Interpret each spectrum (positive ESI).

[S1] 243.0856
95.0480:143[C6H7O+] 140.0468:216 155.0691:999[C8H11O3+ (loss of C3H4O3)] 165.0515:120 181.0479:472[C9H9O4+ (loss of C2H6O2)] 182.0892:92 183.0975:181 193.0474:257[C10H9O4+ (loss of CH6O2)] 195.0603:101 197.0791:159[C10H13O4+ (loss of CH2O2)] 207.0626:311[C11H11O4+ (loss of 2 H2O)] 225.0746:425[C11H13O5+ (loss of H2O)] 241.1438:149 243.0821:276[precursor]
ID: Composition C11H15O6+; not identified further. Eluted at 107 s.
Structure candidates for C11H14O6 [M+H]+, most likely first: 2,3-dihydroxy-1-(4-hydroxy-3,5-dimethoxyphenyl)propan-1-one, COc1cc(C(=O)C(O)CO)cc(OC)c1O: 0.21; 3,3-dihydroxy-1-(4-hydroxy-3,5-dimethoxyphenyl)propan-1-one, COc1cc(C(=O)CC(O)O)cc(OC)c1O: 0.09; COc1cc(C(=O)C(O)CO)cc(CO)c1O: 0.08; something else: 0.62

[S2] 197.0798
95.0492:42[C6H7O+] 105.0293:100 108.0185:204 125.0600:225[C7H9O2+ (loss of C3H4O2)] 137.0619:40 149.0547:88 149.0742:40 151.0383:999[C8H7O3+ (loss of C2H6O)] 152.0460:103 153.0900:48[C9H13O2+ (loss of CO2)] 179.0696:355[C10H11O3+ (loss of H2O)] 180.0658:61 181.0834:45 197.0792:280[precursor]
ID: C10H13O4+; most likely C10H12O4 as [M+H]+. No structure assigned. Eluted at 132 s.
Structure candidates for C10H12O4 [M+H]+, most likely first: beta-Hydroxypropiovanillone, COc1cc(C(=O)CCO)ccc1O: 0.34; Ethyl vanillate, CCOC(=O)c1ccc(O)c(OC)c1: 0.07; 2,4'-dihydroxy-3'-methoxypropiophenone, COc1cc(C(=O)C(C)O)ccc1O: 0.03; something else: 0.56

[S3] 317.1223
105.0331:213[C7H5O+] 149.0575:304[C9H9O2+] 167.0676:266[C9H11O3+] 182.0559:215 185.0791:225[C9H13O4+] 194.0566:895 197.0793:855[C10H13O4+] 198.0824:237 209.0799:999[C11H13O4+] 227.0905:417[C11H15O5+ (loss of C3H6O3)] 235.0952:249[C13H15O4+ (loss of CH6O4)] 251.0897:369[C13H15O5+ (loss of CH6O3)] 263.0896:622[C14H15O5+ (loss of 3 H2O)] 281.1006:555[C14H17O6+ (loss of 2 H2O)]
ID: Composition C14H21O8+; not identified further. May be an in-source fragment. Eluted at 135 s.

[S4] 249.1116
115.0533:46[C9H7+] 116.0599:30 128.0597:31 129.0679:54[C10H9+] 141.0686:34[C11H9+] 145.0630:30[C10H9O+] 157.0645:32[C11H9O+ (loss of C3H8O3)] 159.0786:65[C11H11O+ (loss of C3H6O3)] 187.0735:109[C12H11O2+ (loss of C2H6O2)] 189.0887:60[C12H13O2+ (loss of C2H4O2)] 204.0766:30 219.1003:31[C13H15O3+ (loss of CH2O)] 231.0990:43[C14H15O3+ (loss of H2O)] 249.1110:999[precursor]
ID: Composition C14H17O4+; not identified further. Eluted at 160 s.

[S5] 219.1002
103.0542:115[C8H7+] 105.0325:165[C7H5O+] 115.0520:218[C9H7+] 128.0618:170 145.0636:134[C10H9O+ (loss of C3H6O2)] 157.0621:144[C11H9O+ (loss of C2H6O2)] 159.0788:126[C11H11O+ (loss of C2H4O2)] 174.0661:155 183.1001:110 189.0909:561[C12H13O2+ (loss of CH2O)] 191.1064:275[C12H15O2+ (loss of CO)] 201.0912:341[C13H13O2+ (loss of H2O)] 202.0902:157 219.0998:999[precursor]
ID: Composition C13H15O3+; not identified further. Eluted at 161 s.

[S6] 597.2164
167.0677:150[C9H11O3+] 181.0467:414[C9H9O4+] 233.0792:401[C13H13O4+] 249.1088:481[C14H17O4+] 251.0936:134 263.0888:261[C14H15O5+] 267.1204:196[C14H19O5+] 283.1494:161 337.1018:510 399.1442:184 417.1514:744[C22H25O8+] 418.1622:219 435.1620:999[C22H27O9+] 436.1678:190
ID: C28H37O14+; most likely C28H36O14 as [M+H]+. No structure assigned. Class: Lignan glycosides. Eluted at 170 s.

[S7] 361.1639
105.0326:246[C7H5O+] 137.0608:72[C8H9O2+] 163.0739:999[C10H11O2+] 164.0747:133 167.0688:88[C9H11O3+] 181.0831:260[C10H13O3+] 189.0887:162[C12H13O2+] 207.0982:52[C12H15O3+] 253.0860:50 285.1094:51[C17H17O4+ (loss of C3H8O2)] 298.1100:48 315.1200:88[C18H19O5+ (loss of C2H6O)] 317.1348:91[C18H21O5+ (loss of C2H4O)] 361.1669:71
ID: Composition C20H25O6+; not identified further. Eluted at 170 s.

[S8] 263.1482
97.0987:110 125.0948:268[C8H13O+] 128.0569:64 171.1004:491[C9H15O3+ (loss of C3H8O3)] 172.1050:64 182.1039:70 189.1100:249[C9H17O4+ (loss of C3H6O2)] 207.1008:79 209.1524:86 227.1264:999[C12H19O4+ (loss of 2 H2O)] 228.1293:123 235.0633:107 245.1373:636[C12H21O5+ (loss of H2O)] 246.1414:146
ID: C12H23O6+; most likely C12H22O6 as [M+H]+. No structure assigned. Class: Hydroxy acids and derivatives. Eluted at 178 s.

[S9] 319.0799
119.0483:64[C8H7O+] 123.0416:222[C7H7O2+] 124.0458:54 147.0421:130[C9H7O2+] 165.0178:135[C8H5O4+] 165.0559:138 166.0567:48 167.0328:999[C8H7O4+] 168.0370:87 169.0367:57 197.0437:65[C9H9O5+] 209.0413:78[C10H9O5+] 267.1609:46 319.0802:152[precursor]
ID: C16H15O7+; most likely C16H14O7 as [M+H]+. No structure assigned. Class: Flavonoids. Eluted at 178 s.
Structure candidates for C16H14O7 [M+H]+, most likely first: O=Cc1c(O)cc(O)c2c1OC(c1ccc(O)c(O)c1)C(O)C2: 0.20; O=Cc1c(O)cc2c(c1O)CC(O)C(c1ccc(O)c(O)c1)O2: 0.18; Oc1ccc(C2Oc3cc4c(c(O)c3CC2O)OCO4)cc1O (in silico): 0.06; something else: 0.56

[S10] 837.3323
167.0677:347[C9H11O3+] 173.0580:254[C11H9O2+] 190.0607:231 205.0842:450[C12H13O3+] 217.0836:240[C13H13O3+] 235.0942:249[C13H15O4+] 265.1060:999[C14H17O5+] 266.1091:171 315.0850:261[C17H15O6+] 330.1076:304 369.1318:218[C21H21O6+] 383.1443:155 401.1583:910 402.1606:433
ID: Composition C44H53O16+; not identified further. Eluted at 181 s.

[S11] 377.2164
97.1010:38 125.0940:98[C8H13O+] 138.0983:34 153.0907:42[C9H13O2+] 171.1007:815[C9H15O3+] 172.1040:126 179.0712:33 189.1112:999[C9H17O4+] 190.1150:68 285.1099:41
ID: Composition C18H33O8+; not identified further. Class: Fatty Acyls. Eluted at 183 s.

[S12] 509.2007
108.0190:33 123.0429:33 140.0450:47 153.0534:65[C8H9O3+] 155.0670:42 181.0479:999[C9H9O4+] 182.0511:112 199.0572:111[C9H11O5+] 233.0737:38 241.0678:39 299.0404:30 325.0914:117[C15H17O8+] 343.1019:266[C15H19O9+] 344.1047:46
ID: C25H33O11+; most likely C25H32O11 as [M+H]+. No structure assigned. Class: Tannins. Eluted at 193 s.

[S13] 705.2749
123.0446:45[C7H7O2+] 138.0305:44 140.0446:72 153.0534:75[C8H9O3+] 171.0625:50[C8H11O4+] 181.0477:999[C9H9O4+] 182.0509:85 183.0520:40 199.0593:111[C9H11O5+] 325.0896:45[C15H17O8+] 327.1548:101[C20H23O4+] 343.1018:509[C15H19O9+] 344.1094:89 365.1324:232
ID: Composition C35H45O15+; not identified further. Class: Lignan glycosides. Eluted at 206 s.

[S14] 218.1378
101.0583:77[C5H9O2+] 111.0409:88 111.0799:33 129.0529:140[C6H9O3+ (loss of C4H11NO)] 177.0882:38 183.0998:112[C10H15O3+ (loss of H2O + NH3)] 196.0674:31 201.1105:999[C10H17O4+ (loss of NH3)] 202.1144:93
ID: C10H20NO4+; most likely C10H16O4 as [M+NH4]+. No structure assigned. Eluted at 206 s.
Structure candidates for C10H16O4 [M+NH4]+, most likely first: 1,6-dioxacyclododecane-7,12-dione, O=C1CCCCC(=O)OCCCCO1: 0.16; 2,2-dimethyl-1,4-dioxecane-5,10-dione, CC1(C)COC(=O)CCCCC(=O)O1: 0.14; 2,3-dimethyl-1,4-dioxecane-5,10-dione, CC1OC(=O)CCCCC(=O)OC1C: 0.11; something else: 0.59

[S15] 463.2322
107.0475:999[C7H7O+] 131.0465:300[C9H7O+] 145.0661:233 187.1111:210[C13H15O+] 283.1653:450[C19H23O2+] 307.1654:632 308.1709:254 331.1623:163 349.1775:740[C23H25O3+] 350.1794:215 373.1797:308 391.1909:267[C25H27O4+ (loss of H8O4)] 409.2001:153[C25H29O5+ (loss of 3 H2O)] 463.2318:153[precursor]
ID: C25H35O8+; most likely C25H34O8 as [M+H]+. No structure assigned. Eluted at 213 s.
Structure candidates for C25H34O8 [M+H]+, most likely first: OCC1OC(OC(CCCCc2ccc(O)cc2)CCc2ccc(O)cc2)C(O)C(O)C1O: 0.10; something else: 0.90

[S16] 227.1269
95.0842:81[C7H11+] 107.0836:64[C8H11+] 109.1000:63[C8H13+] 121.0993:82[C9H13+] 123.0794:56[C8H11O+] 135.1154:337[C10H15+ (loss of C2H4O4)] 145.0987:66[C11H13+ (loss of CH6O4)] 149.0591:73[C9H9O2+ (loss of C3H10O2)] 163.1102:990[C11H15O+ (loss of CH2O2 + H2O)] 164.1138:124 181.1204:410[C11H17O2+ (loss of CH2O2)] 209.1161:619[C12H17O3+ (loss of H2O)] 210.1181:109 227.1256:999[precursor]
ID: C12H19O4+; most likely C12H18O4 as [M+H]+. No structure assigned. Eluted at 217 s.

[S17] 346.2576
105.0312:132[C7H5O+] 105.0686:112[C8H9+] 149.0941:230[C10H13O+] 155.1064:210[C9H15O2+] 163.0732:190[C10H11O2+] 164.0774:125 193.1583:152 211.1681:734[C13H23O2+] 275.1993:285[C18H27O2+ (loss of H9NO3)] 293.2080:785[C18H29O3+ (loss of 2 H2O + NH3)] 294.2119:140 309.2023:170 311.2203:999[C18H31O4+ (loss of H2O + NH3)] 312.2221:352
ID: C18H36NO5+; most likely C18H32O5 as [M+NH4]+. No structure assigned. Eluted at 227 s.

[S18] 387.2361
99.0802:49[C6H11O+] 125.0949:93[C8H13O+] 143.1077:51[C8H15O2+] 171.0988:215[C9H15O3+] 173.1340:42 189.1098:152[C9H17O4+] 199.1309:48[C11H19O3+] 211.1286:46 227.1260:43[C12H19O4+] 245.1354:60[C12H21O5+] 325.1279:44 351.1856:44 369.2215:141[C20H33O6+ (loss of H2O)] 387.2349:999[precursor]
ID: Composition C20H35O7+; not identified further. This ion alone may not settle the call. Eluted at 247 s.

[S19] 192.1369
91.0524:126[C7H7+] 101.0838:56 105.0286:164 114.0393:51 119.0468:830[C8H7O+ (loss of C4H11N)] 119.0854:63[C9H11+ (loss of C3H7NO)] 120.0496:78 133.1025:58 135.1122:51 155.0709:53 157.1252:58 181.0898:58 181.1139:58 192.1374:999[precursor]
ID: Composition C12H18NO+; not identified further. Eluted at 249 s.

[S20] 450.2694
125.0951:125[C8H13O+] 171.1019:43[C9H15O3+] 189.1071:38 209.0440:31 227.1264:565[C12H19O4+] 228.1291:81 245.1369:420[C12H21O5+] 246.1385:85 397.2207:253[C21H33O7+ (loss of 2 H2O + NH3)] 398.2223:80 415.2310:999[C21H35O8+ (loss of H2O + NH3)] 416.2336:219 417.2379:41
ID: Best ion formula, uncertain: C21H40NO9+. Eluted at 257 s.

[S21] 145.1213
103.0732:391[C5H11O2+ (loss of C3H6)] 104.0718:49 107.0870:47 109.1010:135[C8H13+ (loss of 2 H2O)] 110.1046:42 115.0747:125[C6H11O2+ (loss of C2H6)] 116.0822:47 117.0903:169[C6H13O2+ (loss of C2H4)] 124.0457:51 126.9634:51 127.1119:89[C8H15O+ (loss of H2O)] 128.1107:42 143.1077:47 145.1206:999[precursor]
ID: C8H17O2+; most likely C8H16O2 as [M+H]+. No structure assigned. Class: Fatty Acyls. Eluted at 260 s.
Structure candidates for C8H16O2 [M+H]+, most likely first: Valproic acid, CCCC(CCC)C(=O)O: 0.18; octanoate, CCCCCCCC(=O)O: 0.10; Methyl heptanoate, CCCCCCC(=O)OC: 0.07; 2-Ethylhexanoic acid, CCCCC(CC)C(=O)O: 0.05; 2-Methylheptanoic acid, CCCCCC(C)C(=O)O: 0.05; something else: 0.55

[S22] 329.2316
139.1091:204[C9H15O+] 149.0582:711[C9H9O2+] 155.1060:563[C9H15O2+] 157.1217:471[C9H17O2+] 173.1134:200 193.1194:228 195.1334:236 211.1301:428[C12H19O3+] 265.2144:276[C17H29O2+ (loss of CH2O2 + H2O)] 275.1998:284[C18H27O2+ (loss of 3 H2O)] 277.2135:200 293.2073:999[C18H29O3+ (loss of 2 H2O)] 294.2146:396 311.2202:420[C18H31O4+ (loss of H2O)]
ID: Composition C18H33O5+; not identified further. Eluted at 262 s.

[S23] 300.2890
105.0314:118 109.1003:56[C8H13+] 164.0736:56 177.0910:324 178.0884:56 189.1149:60 216.1120:56 220.1141:60 243.0981:58 252.2662:174[C17H34N+ (loss of CH4O2)] 254.1110:63 264.2628:90 282.2778:999[C18H36NO+ (loss of H2O)] 283.2790:294
ID: Composition C18H38NO2+; not identified further. Eluted at 319 s.

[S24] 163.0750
105.0334:999[C7H5O+ (loss of C3H6O)] 105.0722:66 105.0864:53 106.0358:143 119.0832:51[C9H11+ (loss of CO2)] 121.0832:51 144.0703:53 163.0751:887[precursor]
ID: Composition C10H11O2+; not identified further. Eluted at 347 s.
Structure candidates for C10H10O2 [M+H]+, most likely first: Benzoylacetone, CC(=O)CC(=O)c1ccccc1: 0.31; Allyl benzoate, C=CCOC(=O)c1ccccc1: 0.10; something else: 0.59

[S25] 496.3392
104.1057:112[C5H14NO+] 124.9976:97[C2H6O4P+] 155.9857:21 166.0620:24[C5H13NO3P+] 171.0995:27[C9H15O3+] 184.0716:215[C5H15NO4P+] 185.0763:26 258.1093:31 364.2609:21[C18H39NO4P+] 427.3179:24[C21H48O6P+ (loss of C3H3NO)] 478.3249:71[C24H49NO6P+ (loss of H2O)] 479.2973:28 479.3275:36 496.3380:999[precursor]
ID: Composition C24H51NO7P+; not identified further. Class: Glycerophospholipids. Eluted at 351 s.

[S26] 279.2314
95.0854:140[C7H11+] 109.1002:186[C8H13+] 123.1146:335[C9H15+] 137.1304:230[C10H17+] 149.0941:112[C10H13O+] 149.1318:114[C11H17+] 173.1292:127 177.1267:118[C12H17O+] 187.1472:149 195.1350:162[C12H19O2+ (loss of C6H12)] 209.1517:127[C13H21O2+ (loss of C5H10)] 223.1667:147[C14H23O2+ (loss of C4H8)] 261.2193:186[C18H29O+ (loss of H2O)] 279.2299:999[precursor]
ID: Composition C18H31O2+; not identified further. Eluted at 353 s.

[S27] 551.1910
105.0320:241[C7H5O+] 106.0362:64 149.0582:999[C9H9O2+] 150.0615:193 193.0846:431[C11H13O3+] 194.0890:82 341.0997:145[C19H17O6+] 342.0979:42 385.1297:36
ID: C30H31O10+; most likely C30H30O10 as [M+H]+. No structure assigned. Class: Benzene and substituted derivatives. Eluted at 360 s.
Structure candidates for C30H30O10 [M+H]+, most likely first: O=C(OCCOCCOC(=O)c1ccccc1C(=O)OCCOCCOC(=O)c1ccccc1)c1ccccc1 (in silico): 0.22; something else: 0.78

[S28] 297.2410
95.0850:156[C7H11+] 109.1000:347[C8H13+] 123.1140:501 127.1105:277[C8H15O+] 135.1172:191[C10H15+] 153.1240:166 169.1214:876[C10H17O2+] 170.1246:169 233.2232:154[C17H29+ (loss of CH2O2 + H2O)] 243.2078:196[C18H27+ (loss of 3 H2O)] 251.2331:269[C17H31O+ (loss of CH2O2)] 261.2201:151[C18H29O+ (loss of 2 H2O)] 279.2290:999[C18H31O2+ (loss of H2O)] 280.2322:342
ID: Composition C18H33O3+; not identified further. Eluted at 381 s.

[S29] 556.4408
133.0839:226[C6H13O3+] 177.1106:189[C8H17O4+] 221.1378:96[C10H21O5+] 257.2427:133 301.2723:63[C18H37O3+] 354.2085:62 371.2246:192[C16H35O9+] 372.2282:120 495.3857:67[C26H55O8+ (loss of C2H7NO)] 539.4141:812[C28H59O9+ (loss of NH3)] 540.4186:242 541.4235:90 553.4318:73 556.4406:999
ID: C28H62NO9+; most likely C28H58O9 as [M+NH4]+. No structure assigned. Class: Organooxygen compounds. Eluted at 397 s.
Structure candidates for C28H58O9 [M+NH4]+, most likely first: Octaethylene glycol monododecyl ether, CCCCCCCCCCCCOCCOCCOCCOCCOCCOCCOCCOCCO: 0.46; something else: 0.54

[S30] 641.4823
133.0848:332[C6H13O3+] 177.1095:255[C8H17O4+] 221.1385:140[C10H21O5+] 265.1636:130[C12H25O6+] 271.2631:111[C17H35O2+] 309.1909:120[C14H29O7+] 325.1974:999[C18H29O5+] 326.1995:179 337.1033:860 338.1037:192 341.1692:221 353.2139:113[C16H33O8+] 459.2758:375[C20H43O11+] 641.4820:483[precursor]
ID: C33H69O11+; most likely C33H68O11 as [M+H]+. No structure assigned. Class: Organooxygen compounds. Eluted at 403 s.
Structure candidates for C33H68O11 [M+H]+, most likely first: C13-Alcohol-10-ethoxylate, CCCCCCCCCCCCCOCCOCCOCCOCCOCCOCCOCCOCCOCCOCCO: 0.23; CC(C)CCCCCCCCCCOCCOCCOCCOCCOCCOCCOCCOCCOCCOCCO: 0.07; something else: 0.70

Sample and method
Organism or sample type: Homo sapiens
Mass spectrometer: maXis
Run details: material: skin swab
Title: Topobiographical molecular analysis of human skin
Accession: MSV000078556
